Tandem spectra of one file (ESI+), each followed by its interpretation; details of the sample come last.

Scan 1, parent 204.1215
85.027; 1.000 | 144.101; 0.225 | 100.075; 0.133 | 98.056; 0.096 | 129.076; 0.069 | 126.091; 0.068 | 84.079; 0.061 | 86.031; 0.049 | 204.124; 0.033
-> Composition C9H18NO4+; not identified further. Retention time: 0.3 min.
Peak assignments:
- 84.079 C5H10N+
- 85.027 C4H5O2+
- 100.075 C5H10NO+
- 126.091 C7H12NO+ loss of C2H6O3
- 144.101 C7H14NO2+ loss of C2H4O2
- 204.124 C9H18NO4+ (precursor)

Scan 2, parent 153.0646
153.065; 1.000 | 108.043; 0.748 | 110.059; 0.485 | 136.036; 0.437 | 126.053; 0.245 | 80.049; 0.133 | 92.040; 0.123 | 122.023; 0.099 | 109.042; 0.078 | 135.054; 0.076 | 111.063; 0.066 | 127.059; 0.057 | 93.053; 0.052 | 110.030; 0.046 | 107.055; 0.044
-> Best structure, with high confidence: N1-Methyl-2-pyridone-5-carboxamide, Cn1cc(C(N)=O)ccc1=O (C7H8N2O2, [M+H]+). Retention time: 0.4 min.
Peak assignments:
- 80.049 C5H6N+ loss of C2H3NO2
- 108.043 C6H6NO+ loss of CH3NO
- 110.059 C6H8NO+ loss of HNCO
- 122.023 C6H4NO2+ loss of CH5N
- 126.053 C6H8NO2+ loss of HCN
- 135.054 C7H7N2O+ loss of H2O
- 153.065 C7H9N2O2+ (precursor)
Candidates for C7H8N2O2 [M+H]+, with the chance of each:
- N1-Methyl-2-pyridone-5-carboxamide, Cn1cc(C(N)=O)ccc1=O (0.93)
- none of these (0.07)

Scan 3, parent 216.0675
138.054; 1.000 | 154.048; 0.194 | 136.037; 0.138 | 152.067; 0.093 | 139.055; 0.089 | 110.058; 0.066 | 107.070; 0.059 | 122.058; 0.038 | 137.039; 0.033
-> C9H14NO3S+; most likely C9H13NO3S as [M+H]+. No structure assigned. Class: Pyridines and derivatives. Retention time: 0.5 min.
Peak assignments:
- 107.070 C4H11O3+
- 110.058 C6H8NO+
- 136.037 C7H6NO2+ loss of C2H8OS
- 138.054 C7H8NO2+ loss of C2H6OS
- 154.048 C7H8NO3+ loss of C2H6S
Candidates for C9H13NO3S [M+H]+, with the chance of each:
- 3,4-dimethoxy-2-(methylsulfinylmethyl)pyridine, COc1ccnc(CS(C)=O)c1OC (0.36)
- none of these (0.64)

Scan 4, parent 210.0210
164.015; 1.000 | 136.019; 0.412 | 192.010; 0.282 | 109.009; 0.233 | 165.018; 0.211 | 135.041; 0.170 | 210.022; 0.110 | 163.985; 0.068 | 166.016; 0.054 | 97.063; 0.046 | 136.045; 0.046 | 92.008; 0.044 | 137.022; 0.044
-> C9H8NO3S+; most likely C9H7NO3S as [M+H]+. No structure assigned. Retention time: 2.4 min.
Peak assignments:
- 109.009 C6H5S+
- 164.015 C8H6NOS+ loss of CH2O2
- 192.010 C9H6NO2S+ loss of H2O
- 210.022 C9H8NO3S+ (precursor)
Candidates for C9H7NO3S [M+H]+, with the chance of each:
- 2-(2-oxo-1,3-benzothiazol-3-yl)acetic acid, O=C(O)Cn1c(=O)sc2ccccc21 (0.17)
- 2-(2-thiophen-2-yl-1,3-oxazol-4-yl)acetic acid, O=C(O)Cc1coc(-c2cccs2)n1 (0.09)
- none of these (0.74)

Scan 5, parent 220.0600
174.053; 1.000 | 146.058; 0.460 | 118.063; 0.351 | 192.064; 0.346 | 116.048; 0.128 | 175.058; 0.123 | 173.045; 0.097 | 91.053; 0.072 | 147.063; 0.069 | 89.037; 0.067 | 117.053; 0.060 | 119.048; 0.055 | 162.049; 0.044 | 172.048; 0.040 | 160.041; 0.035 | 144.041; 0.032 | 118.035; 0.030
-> C11H10NO4+; most likely C11H9NO4 as [M+H]+. No structure assigned. Retention time: 2.6 min.
Peak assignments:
- 89.037 C7H5+
- 91.053 C7H7+
- 116.048 C8H6N+
- 118.063 C8H8N+
- 119.048 C8H7O+
- 146.058 C9H8NO+ loss of C2H2O3
- 174.053 C10H8NO2+ loss of CH2O2
- 192.064 C10H10NO3+ loss of CO
Candidates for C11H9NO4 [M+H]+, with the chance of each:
- 4-hydroxy-8-methoxyquinoline-2-carboxylic acid, COc1cccc2c(O)cc(C(=O)O)nc12 (0.40)
- 2-(8-hydroxy-4-oxo-1H-quinolin-2-yl)acetic acid, O=C(O)Cc1cc(=O)c2cccc(O)c2[nH]1 (0.04)
- none of these (0.56)

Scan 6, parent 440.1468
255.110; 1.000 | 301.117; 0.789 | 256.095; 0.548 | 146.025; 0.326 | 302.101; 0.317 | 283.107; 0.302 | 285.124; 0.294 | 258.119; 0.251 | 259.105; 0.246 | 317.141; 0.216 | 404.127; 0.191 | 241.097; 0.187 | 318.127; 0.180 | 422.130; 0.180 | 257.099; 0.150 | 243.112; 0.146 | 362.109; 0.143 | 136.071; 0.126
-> C19H26N3O7S+; most likely C19H25N3O7S as [M+H]+. No structure assigned. Retention time: 2.6 min.
Peak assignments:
- 136.071 C3H10N3O3+
- 241.097 C14H13N2O2+
- 243.112 C14H15N2O2+
- 259.105 C14H15N2O3+
- 301.117 C16H17N2O4+
- 404.127 C19H22N3O5S+ loss of 2 H2O

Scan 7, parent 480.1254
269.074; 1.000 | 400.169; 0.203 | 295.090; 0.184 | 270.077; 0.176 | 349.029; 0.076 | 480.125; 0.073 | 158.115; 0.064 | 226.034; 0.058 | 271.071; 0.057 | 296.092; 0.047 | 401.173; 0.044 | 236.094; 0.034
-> C21H26N3O6S2+; most likely C21H25N3O6S2 as [M+H]+. No structure assigned. Retention time: 2.7 min.
Peak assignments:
- 158.115 C8H16NO2+
- 349.029 C15H13N2O4S2+
- 400.169 C21H26N3O3S+ loss of SO3
- 480.125 C21H26N3O6S2+ (precursor)
Candidates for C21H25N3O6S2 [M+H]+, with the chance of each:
- O=S(=O)(O)Oc1ccc2c(c1)Sc1ccccc1C(N1CCN(CCOCCO)CC1)=N2 (in silico) (0.20)
- none of these (0.80)

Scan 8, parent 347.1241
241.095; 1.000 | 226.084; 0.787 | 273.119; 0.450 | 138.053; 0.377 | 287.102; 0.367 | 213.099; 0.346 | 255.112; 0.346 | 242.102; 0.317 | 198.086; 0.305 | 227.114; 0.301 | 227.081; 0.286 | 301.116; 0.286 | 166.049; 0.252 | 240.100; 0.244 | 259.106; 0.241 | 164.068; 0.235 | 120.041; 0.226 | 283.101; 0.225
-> C17H19N2O6+; most likely C17H18N2O6 as [M+H]+. No structure assigned. Retention time: 3.0 min.
Peak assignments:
- 138.053 C7H8NO2+
- 166.049 C8H8NO3+
- 226.084 C14H12NO2+
- 227.081 C13H11N2O2+
- 240.100 C15H14NO2+
- 241.095 C14H13N2O2+
- 242.102 C11H16NO5+
- 255.112 C15H15N2O2+ loss of C2H4O4
- 259.106 C14H15N2O3+ loss of C3H4O3
- 287.102 C15H15N2O4+ loss of C2H4O2
- 301.116 C16H17N2O4+ loss of CH2O2

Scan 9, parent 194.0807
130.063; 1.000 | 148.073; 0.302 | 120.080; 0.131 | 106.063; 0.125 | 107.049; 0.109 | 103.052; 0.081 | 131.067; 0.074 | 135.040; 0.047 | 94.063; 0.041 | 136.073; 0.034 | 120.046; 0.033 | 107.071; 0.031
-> C10H12NO3+; most likely C10H11NO3 as [M+H]+. No structure assigned. Retention time: 3.2 min.
Peak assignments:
- 106.063 C7H8N+ loss of C3H4O3
- 107.049 C7H7O+ loss of C3H5NO2
- 120.080 C8H10N+ loss of C2H2O3
- 130.063 C9H8N+ loss of CH2O2 + H2O
Candidates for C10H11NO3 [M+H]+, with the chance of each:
- 4-(2-aminophenyl)-4-oxobutanoic acid, Nc1ccccc1C(=O)CCC(=O)O (0.46)
- none of these (0.54)

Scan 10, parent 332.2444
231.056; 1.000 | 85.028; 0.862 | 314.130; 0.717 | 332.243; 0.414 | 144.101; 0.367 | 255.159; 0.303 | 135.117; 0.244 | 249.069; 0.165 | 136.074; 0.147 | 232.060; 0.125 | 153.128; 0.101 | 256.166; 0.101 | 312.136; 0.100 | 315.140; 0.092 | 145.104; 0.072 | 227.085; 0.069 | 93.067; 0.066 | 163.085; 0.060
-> Lipid: CAR 10:0;O (C17H33NO5, [M+H]+). The places of the oxygens and of any double bond are not determined. Retention time: 3.4 min.
Peak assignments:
- 85.028 C4H5O2+
- 135.117 C10H15+
- 136.074 C8H10NO+
- 144.101 C7H14NO2+
- 153.128 C10H17O+
- 255.159 C14H23O4+ loss of C3H11NO
- 332.243 C17H34NO5+ (precursor)

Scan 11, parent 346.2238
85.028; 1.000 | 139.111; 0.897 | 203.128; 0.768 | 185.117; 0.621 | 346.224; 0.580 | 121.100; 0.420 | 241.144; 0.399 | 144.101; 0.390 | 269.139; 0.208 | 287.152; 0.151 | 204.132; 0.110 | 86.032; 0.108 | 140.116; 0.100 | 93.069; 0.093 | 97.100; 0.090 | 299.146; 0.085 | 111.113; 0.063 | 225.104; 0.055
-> Fragments are those of a acylcarnitine. Mass fits CAR 10:1;O2, C17H31NO6, as [M+H]+. Retention time: 3.4 min.
Peak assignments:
- 85.028 C4H5O2+
- 93.069 C7H9+
- 97.100 C7H13+
- 121.100 C9H13+
- 139.111 C9H15O+
- 144.101 C7H14NO2+
- 185.117 C10H17O3+
- 203.128 C10H19O4+
- 241.144 C13H21O4+
- 269.139 C14H21O5+ loss of C3H11NO
- 346.224 C17H32NO6+ (precursor)

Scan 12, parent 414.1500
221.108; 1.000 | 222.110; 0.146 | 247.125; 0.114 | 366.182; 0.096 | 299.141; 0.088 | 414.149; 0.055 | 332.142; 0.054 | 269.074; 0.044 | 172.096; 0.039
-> C21H24N3O4S+; most likely C21H23N3O4S as [M+H]+. No structure assigned. Class: Benzothiazepines. Retention time: 3.5 min.
Peak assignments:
- 269.074 C15H13N2OS+
- 366.182 C21H24N3O3+ loss of OS
- 414.149 C21H24N3O4S+ (precursor)
Candidates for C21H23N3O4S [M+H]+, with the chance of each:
- O=C(O)COCCN1CCN(C2=Nc3ccccc3S(=O)c3ccccc32)CC1 (in silico) (0.20)
- none of these (0.80)

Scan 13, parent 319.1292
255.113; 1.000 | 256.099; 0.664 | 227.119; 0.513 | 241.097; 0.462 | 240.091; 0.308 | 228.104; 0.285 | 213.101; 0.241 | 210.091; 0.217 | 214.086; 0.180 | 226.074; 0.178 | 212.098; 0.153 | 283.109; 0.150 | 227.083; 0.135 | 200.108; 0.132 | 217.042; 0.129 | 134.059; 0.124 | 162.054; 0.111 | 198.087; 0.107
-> C16H19N2O5+; most likely C16H18N2O5 as [M+H]+. No structure assigned. Retention time: 3.5 min.
Peak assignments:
- 134.059 C8H8NO+
- 162.054 C9H8NO2+
- 200.108 C13H14NO+
- 210.091 C14H12NO+
- 213.101 C13H13N2O+
- 214.086 C13H12NO2+
- 227.083 C13H11N2O2+ loss of C3H8O3
- 227.119 C14H15N2O+ loss of C2H4O4
- 228.104 C14H14NO2+ loss of C2H5NO3
- 241.097 C14H13N2O2+ loss of C2H6O3
- 255.113 C15H15N2O2+ loss of CH2O2 + H2O
- 283.109 C16H15N2O3+ loss of 2 H2O

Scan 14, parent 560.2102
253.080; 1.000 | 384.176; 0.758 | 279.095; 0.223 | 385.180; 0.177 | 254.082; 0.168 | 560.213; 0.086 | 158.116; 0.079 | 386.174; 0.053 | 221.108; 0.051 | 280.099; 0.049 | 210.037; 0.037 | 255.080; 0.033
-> C27H34N3O8S+; most likely C27H33N3O8S as [M+H]+. No structure assigned. Class: Benzothiazepines. Retention time: 3.6 min.
Peak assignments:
- 158.116 C8H16NO2+
Candidates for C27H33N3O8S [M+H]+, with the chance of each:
- O=C(O)C1OC(OCCOCCN2CCN(C3=Nc4ccccc4Sc4ccccc43)CC2)C(O)C(O)C1O (in silico) (0.22)
- O=COC1OC(OCCOCCN2CCN(C3=Nc4ccccc4Sc4ccccc43)CC2)C(O)C(O)C1O (0.03)
- none of these (0.75)

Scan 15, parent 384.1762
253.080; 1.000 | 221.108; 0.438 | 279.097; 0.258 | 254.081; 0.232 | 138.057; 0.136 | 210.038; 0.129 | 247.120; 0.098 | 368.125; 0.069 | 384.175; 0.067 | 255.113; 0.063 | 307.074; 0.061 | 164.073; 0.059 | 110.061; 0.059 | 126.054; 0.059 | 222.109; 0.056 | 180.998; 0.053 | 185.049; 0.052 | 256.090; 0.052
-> Formula C21H25N3O2S, ion [M+H]+. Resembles Quetiapine (OCCOCCN1CCN(C2=Nc3ccccc3Sc3ccccc32)CC1) but not peak for peak; possibly an isomer. Compound class: Benzothiazepines. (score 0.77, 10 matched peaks) Co-elutes with scan 14, which gives this ion as a fragment: possibly formed in the source. Retention time: 3.6 min.
Peak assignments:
- 210.038 C13H8NS+
- 247.120 C17H15N2+
- 253.080 C15H13N2S+
- 279.097 C17H15N2S+
- 384.175 C21H26N3O2S+ (precursor)

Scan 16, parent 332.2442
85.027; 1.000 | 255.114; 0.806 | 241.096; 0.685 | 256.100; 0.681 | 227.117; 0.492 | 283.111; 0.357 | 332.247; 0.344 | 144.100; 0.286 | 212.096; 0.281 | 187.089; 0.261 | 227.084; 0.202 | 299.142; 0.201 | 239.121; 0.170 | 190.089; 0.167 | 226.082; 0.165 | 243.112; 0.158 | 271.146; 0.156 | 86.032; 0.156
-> CAR 10:0;O, C17H33NO5, [M+H]+; acylcarnitine by its class-specific fragments. Retention time: 4.2 min.
Peak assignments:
- 85.027 C4H5O2+
- 144.100 C7H14NO2+

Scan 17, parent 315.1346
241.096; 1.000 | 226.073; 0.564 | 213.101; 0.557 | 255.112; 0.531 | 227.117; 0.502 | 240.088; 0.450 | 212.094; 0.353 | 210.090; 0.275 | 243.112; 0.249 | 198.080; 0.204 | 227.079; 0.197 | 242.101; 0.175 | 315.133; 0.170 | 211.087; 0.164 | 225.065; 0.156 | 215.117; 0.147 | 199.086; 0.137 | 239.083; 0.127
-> Composition C17H19N2O4+; not identified further. Retention time: 4.3 min.
Peak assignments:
- 199.086 C12H11N2O+
- 210.090 C14H12NO+
- 211.087 C13H11N2O+
- 213.101 C13H13N2O+
- 215.117 C13H15N2O+
- 225.065 C13H9N2O2+ loss of C4H10O2
- 227.079 C13H11N2O2+ loss of C4H8O2
- 227.117 C14H15N2O+ loss of C3H4O3
- 239.083 C14H11N2O2+ loss of C3H8O2
- 241.096 C14H13N2O2+ loss of C3H6O2
- 243.112 C14H15N2O2+ loss of C3H4O2
- 255.112 C15H15N2O2+ loss of C2H4O2
- 315.133 C17H19N2O4+ (precursor)

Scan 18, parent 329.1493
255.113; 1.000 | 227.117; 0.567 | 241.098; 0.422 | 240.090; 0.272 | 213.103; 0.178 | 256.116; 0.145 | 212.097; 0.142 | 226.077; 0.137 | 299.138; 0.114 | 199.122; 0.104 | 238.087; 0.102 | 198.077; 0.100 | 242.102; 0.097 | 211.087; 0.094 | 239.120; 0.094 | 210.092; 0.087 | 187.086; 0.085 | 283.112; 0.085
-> C18H21N2O4+; most likely C18H20N2O4 as [M+H]+. No structure assigned. Retention time: 4.8 min.
Peak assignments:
- 187.086 C11H11N2O+
- 198.077 C9H12NO4+
- 199.122 C13H15N2+
- 210.092 C14H12NO+
- 211.087 C13H11N2O+
- 213.103 C13H13N2O+
- 227.117 C14H15N2O+
- 238.087 C15H12NO2+ loss of C3H9NO2
- 239.120 C15H15N2O+ loss of C3H6O3
- 241.098 C14H13N2O2+ loss of C4H8O2
- 255.113 C15H15N2O2+ loss of C3H6O2
- 299.138 C17H19N2O3+ loss of CH2O

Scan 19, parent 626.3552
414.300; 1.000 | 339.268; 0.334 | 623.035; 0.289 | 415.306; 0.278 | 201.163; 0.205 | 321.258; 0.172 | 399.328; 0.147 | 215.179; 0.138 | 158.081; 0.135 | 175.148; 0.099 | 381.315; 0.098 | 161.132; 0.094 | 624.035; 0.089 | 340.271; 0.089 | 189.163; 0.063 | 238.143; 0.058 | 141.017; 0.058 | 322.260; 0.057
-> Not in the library, but it fragments like 23-carboxy-7-hydroxy-24-norcholan-3-yl b-D-glucopyranosiduronic acid (CC(CCC(=O)O)C1CCC2C3C(O)CC4CC(OC5OC(C(=O)O)C(O)C(O)C5O)CCC4(C)C3CCC12C) offset by +57.0215 = +C2H3NO. So [M+H]+ of C32H51NO11. The scaffold is a hypothesis. Retention time: 4.8 min.
Peak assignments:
- 141.017 C6H5O4+
- 161.132 C12H17+
- 175.148 C13H19+
- 189.163 C14H21+
- 201.163 C15H21+
- 215.179 C16H23+
- 238.143 C13H20NO3+
- 321.258 C24H33+
- 339.268 C24H35O+
- 414.300 C26H40NO3+

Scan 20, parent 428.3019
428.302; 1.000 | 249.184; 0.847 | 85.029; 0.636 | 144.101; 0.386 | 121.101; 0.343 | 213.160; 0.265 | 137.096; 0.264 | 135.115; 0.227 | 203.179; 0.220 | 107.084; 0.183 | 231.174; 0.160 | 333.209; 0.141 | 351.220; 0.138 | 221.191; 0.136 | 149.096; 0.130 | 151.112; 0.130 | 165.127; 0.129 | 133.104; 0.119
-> Level 3: CAR 16:2;O2 | C23H41NO6 | [M+H]+. Only the carbons, unsaturation and extra oxygens of the chain are known. Retention time: 5.0 min.
Peak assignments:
- 85.029 C4H5O2+
- 107.084 C8H11+
- 121.101 C9H13+
- 135.115 C10H15+
- 137.096 C9H13O+
- 144.101 C7H14NO2+
- 149.096 C10H13O+
- 151.112 C10H15O+
- 165.127 C11H17O+
- 203.179 C15H23+
- 221.191 C15H25O+
- 231.174 C16H23O+
- 249.184 C16H25O2+
- 333.209 C20H29O4+ loss of C3H13NO2
- 351.220 C20H31O5+ loss of C3H11NO
- 428.302 C23H42NO6+ (precursor)

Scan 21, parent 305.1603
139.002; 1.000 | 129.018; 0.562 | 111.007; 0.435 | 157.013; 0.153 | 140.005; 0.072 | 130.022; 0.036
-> C14H25O7+; most likely C14H24O7 as [M+H]+. No structure assigned. Class: Carboxylic acids and derivatives. Retention time: 5.0 min.
Peak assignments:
- 111.007 C5H3O3+
- 129.018 C5H5O4+
- 157.013 C6H5O5+
Candidates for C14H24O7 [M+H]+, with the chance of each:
- CCCCOC(=O)CC(O)(CC(=O)OCC)C(=O)OCC (0.06)
- 5-butoxy-3-butoxycarbonyl-3-hydroxy-5-oxopentanoic acid, CCCCOC(=O)CC(O)(CC(=O)O)C(=O)OCCCC (0.05)
- 1,3-Dibutyl citrate, CCCCOC(=O)CC(O)(CC(=O)OCCCC)C(=O)O (0.05)
- none of these (0.84)

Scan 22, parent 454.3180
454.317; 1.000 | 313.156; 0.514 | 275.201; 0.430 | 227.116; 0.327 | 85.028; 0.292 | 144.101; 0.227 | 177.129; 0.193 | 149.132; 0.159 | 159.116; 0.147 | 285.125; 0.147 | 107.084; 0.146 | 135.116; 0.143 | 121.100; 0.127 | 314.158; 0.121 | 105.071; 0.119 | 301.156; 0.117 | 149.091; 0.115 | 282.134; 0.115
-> CAR 18:3;O2, C25H43NO6, [M+H]+; acylcarnitine by its class-specific fragments. Retention time: 5.2 min.
Peak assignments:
- 85.028 C4H5O2+
- 105.071 C8H9+
- 107.084 C8H11+
- 121.100 C9H13+
- 135.116 C10H15+
- 144.101 C7H14NO2+
- 149.132 C11H17+
- 159.116 C12H15+
- 275.201 C18H27O2+
- 282.134 C14H20NO5+
- 454.317 C25H44NO6+ (precursor)

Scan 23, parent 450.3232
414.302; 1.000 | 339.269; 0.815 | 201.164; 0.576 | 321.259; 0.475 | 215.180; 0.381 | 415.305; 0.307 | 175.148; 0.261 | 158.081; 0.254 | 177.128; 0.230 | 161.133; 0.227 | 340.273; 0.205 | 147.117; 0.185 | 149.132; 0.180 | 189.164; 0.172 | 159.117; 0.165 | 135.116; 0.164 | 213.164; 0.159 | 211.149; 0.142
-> Composition C26H44NO5+; not identified further. Class: Steroids and steroid derivatives. Possibly formed in the source. Retention time: 5.3 min.
Peak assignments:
- 135.116 C10H15+
- 147.117 C11H15+
- 149.132 C11H17+
- 158.081 C7H12NO3+
- 159.117 C12H15+
- 161.133 C12H17+
- 175.148 C13H19+
- 177.128 C12H17O+
- 189.164 C14H21+
- 201.164 C15H21+
- 211.149 C16H19+
- 213.164 C16H21+
- 215.180 C16H23+
- 339.269 C24H35O+
- 414.302 C26H40NO3+ loss of 2 H2O

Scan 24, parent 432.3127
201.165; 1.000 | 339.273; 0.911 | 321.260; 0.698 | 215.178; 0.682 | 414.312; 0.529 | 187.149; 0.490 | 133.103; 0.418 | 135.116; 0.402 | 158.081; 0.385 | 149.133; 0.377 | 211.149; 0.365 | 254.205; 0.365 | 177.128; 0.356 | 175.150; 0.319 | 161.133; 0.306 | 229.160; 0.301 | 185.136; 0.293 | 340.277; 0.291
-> Composition C26H42NO4+; not identified further. Class: Steroids and steroid derivatives. Possibly formed in the source. Retention time: 5.3 min.
Peak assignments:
- 135.116 C10H15+
- 149.133 C11H17+
- 158.081 C7H12NO3+
- 161.133 C12H17+
- 177.128 C12H17O+
- 187.149 C14H19+
- 201.165 C15H21+
- 211.149 C16H19+
- 215.178 C16H23+
- 229.160 C16H21O+
- 321.260 C24H33+

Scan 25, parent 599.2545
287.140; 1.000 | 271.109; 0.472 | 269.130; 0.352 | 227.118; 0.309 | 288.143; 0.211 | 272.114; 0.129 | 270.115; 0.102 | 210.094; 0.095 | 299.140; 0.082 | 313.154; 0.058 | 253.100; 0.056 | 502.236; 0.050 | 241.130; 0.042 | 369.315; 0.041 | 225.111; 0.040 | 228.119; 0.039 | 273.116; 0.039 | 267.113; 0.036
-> C33H35N4O7+; most likely C33H34N4O7 as [M+H]+. No structure assigned. Retention time: 5.4 min.
Peak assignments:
- 227.118 C14H15N2O+
- 502.236 C29H32N3O5+ loss of C4H3NO2
Candidates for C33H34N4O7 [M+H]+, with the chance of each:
- C=CC1=C(C)C(=Cc2[nH]c(C(=O)c3[nH]c(C=C4NC(=O)C(C)=C4C=C)c(C)c3CCC(=O)O)c(CCC(=O)O)c2C)NC1=O (0.45)
- none of these (0.55)

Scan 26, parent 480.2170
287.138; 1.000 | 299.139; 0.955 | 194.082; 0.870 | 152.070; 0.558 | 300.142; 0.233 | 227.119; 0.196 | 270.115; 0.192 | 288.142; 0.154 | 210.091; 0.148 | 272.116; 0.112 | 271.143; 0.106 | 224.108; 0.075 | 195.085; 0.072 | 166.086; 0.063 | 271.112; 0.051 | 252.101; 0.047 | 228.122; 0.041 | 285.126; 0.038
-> C26H30N3O6+; most likely C26H29N3O6 as [M+H]+. No structure assigned. Class: Tetrapyrroles and derivatives. Retention time: 5.4 min.
Peak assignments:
- 152.070 C8H10NO2+
- 166.086 C9H12NO2+
- 194.082 C10H12NO3+
- 210.091 C14H12NO+
- 224.108 C15H14NO+
- 227.119 C14H15N2O+
- 252.101 C16H14NO2+
- 271.112 C20H15O+
- 271.143 C16H19N2O2+
- 272.116 C18H14N3+
- 287.138 C16H19N2O3+
- 299.139 C17H19N2O3+
Candidates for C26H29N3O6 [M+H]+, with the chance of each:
- C=CC1=C(C)C(=Cc2[nH]c(Cc3[nH]c(C=O)c(C)c3CCC(=O)O)c(CCC(=O)O)c2C)NC1=O (0.11)
- C=CC1=C(C)C(=O)NC1=Cc1[nH]c(Cc2[nH]c(C=O)c(C)c2CCC(=O)O)c(CCC(=O)O)c1C (0.11)
- none of these (0.78)

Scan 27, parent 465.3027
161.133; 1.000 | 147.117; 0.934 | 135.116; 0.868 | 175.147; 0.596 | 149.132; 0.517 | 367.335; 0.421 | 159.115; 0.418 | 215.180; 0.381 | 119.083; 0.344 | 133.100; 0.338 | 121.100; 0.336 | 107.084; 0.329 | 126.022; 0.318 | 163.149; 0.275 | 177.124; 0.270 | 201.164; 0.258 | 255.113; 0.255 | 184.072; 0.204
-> Composition C27H45O4S+; not identified further. Retention time: 5.6 min.
Peak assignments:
- 107.084 C8H11+
- 121.100 C9H13+
- 133.100 C10H13+
- 135.116 C10H15+
- 147.117 C11H15+
- 149.132 C11H17+
- 159.115 C12H15+
- 161.133 C12H17+
- 163.149 C12H19+
- 175.147 C13H19+
- 367.335 C27H43+ loss of H2O4S

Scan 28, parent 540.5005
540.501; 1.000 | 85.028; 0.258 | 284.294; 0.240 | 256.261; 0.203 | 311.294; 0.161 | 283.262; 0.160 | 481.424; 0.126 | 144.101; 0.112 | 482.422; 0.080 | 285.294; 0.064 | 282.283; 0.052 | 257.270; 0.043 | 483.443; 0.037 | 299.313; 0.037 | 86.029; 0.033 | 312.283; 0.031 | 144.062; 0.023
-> CAR 26:0, C33H65NO4, [M+H]+; acylcarnitine by its class-specific fragments. Branching and the place of the chain on the backbone are not determined. Retention time: 9.3 min.
Peak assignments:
- 85.028 C4H5O2+
- 144.101 C7H14NO2+
- 256.261 C16H34NO+
- 283.262 C18H35O2+
- 284.294 C18H38NO+
- 311.294 C20H39O2+
- 481.424 C30H57O4+ loss of C3H9N
- 482.422 C29H56NO4+ loss of C4H10
- 483.443 C30H59O4+ loss of C3H7N
- 540.501 C33H66NO4+ (precursor)

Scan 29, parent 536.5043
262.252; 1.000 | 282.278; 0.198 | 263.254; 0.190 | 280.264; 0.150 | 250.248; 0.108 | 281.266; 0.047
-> C34H66NO3+; most likely C34H65NO3 as [M+H]+. No structure assigned. Class: Sphingolipids. Retention time: 10.0 min.
Peak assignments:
- 262.252 C18H32N+
- 280.264 C18H34NO+
- 282.278 C18H36NO+

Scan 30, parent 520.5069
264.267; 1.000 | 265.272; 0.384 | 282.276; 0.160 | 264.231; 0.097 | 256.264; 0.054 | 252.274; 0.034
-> C34H67NO3, seen as [M+H-H2O]+: Cer 18:1;O2/16:0. Class: ceramide. Retention time: 10.5 min.
Peak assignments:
- 256.264 C16H34NO+
- 264.267 C18H34N+
- 282.276 C18H36NO+

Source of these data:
Organism or sample type: Homo sapiens
Mass spectrometer: maXis
This injection: material: plasma
Study: S aureus infection biomarkers
MassIVE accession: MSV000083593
